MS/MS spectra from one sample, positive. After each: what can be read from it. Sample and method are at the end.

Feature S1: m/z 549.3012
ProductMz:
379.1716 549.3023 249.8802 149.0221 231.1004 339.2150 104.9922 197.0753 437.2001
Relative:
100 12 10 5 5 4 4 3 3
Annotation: Not annotated. It comes off at 437 s.

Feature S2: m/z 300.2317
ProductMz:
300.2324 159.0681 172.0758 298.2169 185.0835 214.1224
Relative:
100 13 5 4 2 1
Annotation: C20H30NO+; most likely C20H29NO as [M+H]+. No structure assigned. It comes off at 419 s.
Fragment ions: 300.2324: C20H30NO+ (precursor); 214.1224: C14H16NO+ loss of C6H14; 172.0758: C11H10NO+; 159.0681: C10H9NO+•
Ranked candidates for C20H29NO [M+H]+: 1-methyl-2-n-decylquinolin-4(1h)-one, CCCCCCCCCCc1cc(=O)c2ccccc2n1C 0.34; 2-Undecyl-4(1H)-quinolinone, CCCCCCCCCCCc1cc(=O)c2ccccc2[nH]1 0.18; none of these 0.48

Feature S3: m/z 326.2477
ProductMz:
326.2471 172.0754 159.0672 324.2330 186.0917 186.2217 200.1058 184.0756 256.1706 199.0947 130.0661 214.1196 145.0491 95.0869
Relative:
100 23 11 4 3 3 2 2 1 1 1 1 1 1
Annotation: C22H32NO+; most likely C22H31NO as [M+H]+. No structure assigned. It comes off at 436 s.
Fragment ions: 326.2471: C22H32NO+ (precursor); 200.1058: C13H14NO+; 186.0917: C12H12NO+; 184.0756: C12H10NO+; 172.0754: C11H10NO+; 159.0672: C10H9NO+•
Ranked candidates for C22H31NO [M+H]+: 2-[(E)-tridec-4-enyl]-1H-quinolin-4-one, CCCCCCCCC=CCCCc1cc(=O)c2ccccc2[nH]1 0.30; none of these 0.70

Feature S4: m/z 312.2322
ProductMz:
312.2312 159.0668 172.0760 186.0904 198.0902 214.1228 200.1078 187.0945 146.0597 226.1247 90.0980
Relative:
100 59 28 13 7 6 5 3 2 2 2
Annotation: C21H30NO+; most likely C21H29NO as [M+H]+. No structure assigned. It comes off at 413 s.
Fragment ions: 312.2312: C21H30NO+ (precursor); 214.1228: C14H16NO+ loss of C7H14; 198.0902: C13H12NO+; 186.0904: C12H12NO+; 172.0760: C11H10NO+; 159.0668: C10H9NO+•
Ranked candidates for C21H29NO [M+H]+: 2-(3'-(2'-hexylcyclopropyl)propyl)-4-hydroxyquinoline, CCCCCCC1CC1CCCc1cc(=O)c2ccccc2[nH]1 0.08; CCCCCCCCCC=CCc1cc(=O)c2ccccc2[nH]1 (in silico) 0.07; none of these 0.85

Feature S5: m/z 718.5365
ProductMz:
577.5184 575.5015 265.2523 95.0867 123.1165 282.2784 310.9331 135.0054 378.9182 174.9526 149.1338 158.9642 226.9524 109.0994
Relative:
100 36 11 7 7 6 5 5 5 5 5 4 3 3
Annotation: [M+H]+ of PE 34:1, C39H76NO8P (rule-based lipid annotation). Only the total of carbons and double bonds is known. It comes off at 475 s.
Fragment ions: 577.5184: C37H69O4+; 575.5015: C37H67O4+; 282.2784: C18H36NO+; 265.2523: C18H33O+; 123.1165: C9H15+

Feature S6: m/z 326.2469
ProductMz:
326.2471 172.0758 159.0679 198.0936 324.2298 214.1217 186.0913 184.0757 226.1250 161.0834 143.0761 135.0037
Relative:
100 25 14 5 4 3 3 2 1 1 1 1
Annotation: C22H32NO+; most likely C22H31NO as [M+H]+. No structure assigned. Likely class: Quinolines and derivatives. It comes off at 437 s.
Fragment ions: 326.2471: C22H32NO+ (precursor); 214.1217: C14H16NO+; 186.0913: C12H12NO+; 184.0757: C12H10NO+; 172.0758: C11H10NO+; 159.0679: C10H9NO+•
Ranked candidates for C22H31NO [M+H]+: 2-[(E)-tridec-4-enyl]-1H-quinolin-4-one, CCCCCCCCC=CCCCc1cc(=O)c2ccccc2[nH]1 0.30; none of these 0.70

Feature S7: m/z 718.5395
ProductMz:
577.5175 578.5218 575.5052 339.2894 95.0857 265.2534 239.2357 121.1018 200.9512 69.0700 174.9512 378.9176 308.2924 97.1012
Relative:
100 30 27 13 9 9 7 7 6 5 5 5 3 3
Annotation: Level 3: PE 34:1 | C39H76NO8P | [M+H]+. It comes off at 506 s.
Fragment ions: 577.5175: C37H69O4+; 339.2894: C21H39O3+; 239.2357: C16H31O+; 121.1018: C9H13+; 95.0857: C7H11+; 69.0700: C5H9+

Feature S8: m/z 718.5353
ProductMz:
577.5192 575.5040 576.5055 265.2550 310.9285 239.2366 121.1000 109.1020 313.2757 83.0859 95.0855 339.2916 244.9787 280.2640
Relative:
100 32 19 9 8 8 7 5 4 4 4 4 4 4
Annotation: [M+H]+ of PE 34:1, C39H76NO8P (rule-based lipid annotation). It comes off at 498 s.
Fragment ions: 577.5192: C37H69O4+; 575.5040: C37H67O4+; 239.2366: C16H31O+; 109.1020: C8H13+; 95.0855: C7H11+; 83.0859: C6H11+

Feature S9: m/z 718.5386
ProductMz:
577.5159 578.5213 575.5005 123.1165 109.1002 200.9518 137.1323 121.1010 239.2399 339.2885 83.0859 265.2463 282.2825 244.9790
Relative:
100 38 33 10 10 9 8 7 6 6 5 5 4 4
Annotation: Lipid: PE 34:1 (C39H76NO8P, [M+H]+). It comes off at 513 s.
Fragment ions: 575.5005: C37H67O4+; 339.2885: C21H39O3+; 137.1323: C10H17+; 123.1165: C9H15+; 121.1010: C9H13+; 109.1002: C8H13+; 83.0859: C6H11+

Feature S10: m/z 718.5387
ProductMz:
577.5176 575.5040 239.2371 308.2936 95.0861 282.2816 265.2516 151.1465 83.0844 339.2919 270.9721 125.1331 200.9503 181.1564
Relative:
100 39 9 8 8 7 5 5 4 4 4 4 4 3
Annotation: [M+H]+ of PE 34:1, C39H76NO8P (rule-based lipid annotation). It comes off at 493 s.
Fragment ions: 577.5176: C37H69O4+; 575.5040: C37H67O4+; 308.2936: C20H38NO+; 265.2516: C18H33O+; 239.2371: C16H31O+; 95.0861: C7H11+

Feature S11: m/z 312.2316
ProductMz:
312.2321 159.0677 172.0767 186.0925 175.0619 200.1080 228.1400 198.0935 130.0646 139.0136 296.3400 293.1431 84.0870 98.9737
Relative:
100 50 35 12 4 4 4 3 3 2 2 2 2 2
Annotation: No annotation. It comes off at 414 s.

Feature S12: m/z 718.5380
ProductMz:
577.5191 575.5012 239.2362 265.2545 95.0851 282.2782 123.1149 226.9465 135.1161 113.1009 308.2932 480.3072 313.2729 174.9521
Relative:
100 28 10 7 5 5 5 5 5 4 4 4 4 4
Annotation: PE 34:1, C39H76NO8P, [M+H]+; phosphatidylethanolamine by its class-specific fragments. Only the total of carbons and double bonds is known. It comes off at 471 s.
Fragment ions: 577.5191: C37H69O4+; 575.5012: C37H67O4+; 308.2932: C20H38NO+; 282.2782: C18H36NO+; 239.2362: C16H31O+; 135.1161: C10H15+; 95.0851: C7H11+

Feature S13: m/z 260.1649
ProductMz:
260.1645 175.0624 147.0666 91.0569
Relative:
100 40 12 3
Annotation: Ion formula C16H22NO2+; adduct and structure open. It comes off at 390 s.
Fragment ions: 260.1645: C16H22NO2+ (precursor); 175.0624: C10H9NO2+•
Ranked candidates for C16H21NO2 [M+H]+: 2-heptyl-3-hydroxy-4(1H)-Quinolone, CCCCCCCc1nc2ccccc2c(O)c1O 0.42; none of these 0.58

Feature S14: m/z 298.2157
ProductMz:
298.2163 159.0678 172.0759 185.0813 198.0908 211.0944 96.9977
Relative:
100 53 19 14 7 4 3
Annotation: C20H28NO+; most likely C20H27NO as [M+H]+. No structure assigned. It comes off at 408 s.
Fragment ions: 298.2163: C20H28NO+ (precursor); 198.0908: C13H12NO+; 172.0759: C11H10NO+; 159.0678: C10H9NO+•
Ranked candidates for C20H27NO [M+H]+: 2-[(E)-undec-1-enyl]-1H-quinolin-4-one, CCCCCCCCCC=Cc1cc(O)c2ccccc2n1 0.14; none of these 0.86

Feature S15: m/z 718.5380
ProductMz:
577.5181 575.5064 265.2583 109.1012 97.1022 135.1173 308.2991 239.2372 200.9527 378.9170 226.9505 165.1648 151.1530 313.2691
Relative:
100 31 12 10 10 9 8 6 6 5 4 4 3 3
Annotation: [M+H]+ of PE 34:1, C39H76NO8P (rule-based lipid annotation). It comes off at 464 s.
Fragment ions: 577.5181: C37H69O4+; 239.2372: C16H31O+; 135.1173: C10H15+; 109.1012: C8H13+

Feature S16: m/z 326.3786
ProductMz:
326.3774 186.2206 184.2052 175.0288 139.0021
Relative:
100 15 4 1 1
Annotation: Ion formula C22H48N+; adduct and structure open. Likely class: Organonitrogen compounds. It comes off at 423 s.
Fragment ions: 326.3774: C22H48N+ (precursor); 186.2206: C12H28N+; 184.2052: C12H26N+

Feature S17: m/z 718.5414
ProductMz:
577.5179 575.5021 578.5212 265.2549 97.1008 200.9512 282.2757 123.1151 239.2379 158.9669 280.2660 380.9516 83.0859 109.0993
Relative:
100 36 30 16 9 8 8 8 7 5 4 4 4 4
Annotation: Ion formula C39H77NO8P+; adduct and structure open. It comes off at 472 s.
Fragment ions: 577.5179: C37H69O4+; 575.5021: C37H67O4+; 97.1008: C7H13+; 83.0859: C6H11+

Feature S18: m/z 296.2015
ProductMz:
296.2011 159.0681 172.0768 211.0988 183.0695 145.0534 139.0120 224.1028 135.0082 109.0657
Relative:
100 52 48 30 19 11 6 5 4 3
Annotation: Unknown. It comes off at 406 s.

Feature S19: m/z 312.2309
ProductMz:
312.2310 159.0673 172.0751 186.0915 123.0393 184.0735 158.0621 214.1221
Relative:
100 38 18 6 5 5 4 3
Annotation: C21H30NO+; most likely C21H29NO as [M+H]+. No structure assigned. It comes off at 411 s.
Fragment ions: 312.2310: C21H30NO+ (precursor); 214.1221: C14H16NO+ loss of C7H14; 186.0915: C12H12NO+; 172.0751: C11H10NO+; 159.0673: C10H9NO+•
Ranked candidates for C21H29NO [M+H]+: 2-(3'-(2'-hexylcyclopropyl)propyl)-4-hydroxyquinoline, CCCCCCC1CC1CCCc1cc(=O)c2ccccc2[nH]1 0.08; CCCCCCCCCC=CCc1cc(=O)c2ccccc2[nH]1 (in silico) 0.07; none of these 0.85

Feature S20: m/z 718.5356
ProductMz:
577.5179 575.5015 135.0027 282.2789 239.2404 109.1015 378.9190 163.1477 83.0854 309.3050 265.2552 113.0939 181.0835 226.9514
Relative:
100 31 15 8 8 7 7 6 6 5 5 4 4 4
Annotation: Level 3: PE 34:1 | C39H76NO8P | [M+H]+. It comes off at 451 s.
Fragment ions: 577.5179: C37H69O4+; 575.5015: C37H67O4+; 282.2789: C18H36NO+; 163.1477: C12H19+; 109.1015: C8H13+; 83.0854: C6H11+

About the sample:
Organism or sample type: Pseudomonas aeruginosa
Acquired on: impact HD
Study design: Seven Pseudomonas aeruginosa strains (two lab strains and five cystic fibrosis clinical isolates) were grown in dialyzed mucin artificial sputum medium (SCFM2) and profiled by LC-MS/MS. The aim was to compare secondary metabolite production across strains, such as acyl putrescines, rhamnolipids and phenazines.
Run details: medium: dialyzed bovine submaxillary mucin SCFM2 artificial sputum medium; strain: SH2D; extract: ethyl acetate:methanol 1:1; time: 48 h; origin: cystic fibrosis clinical isolate
Data set: Pseudomonas aeruginosa Strains in dBSM SCFM2
Tags: strains, artificial sputum medium, workflow example
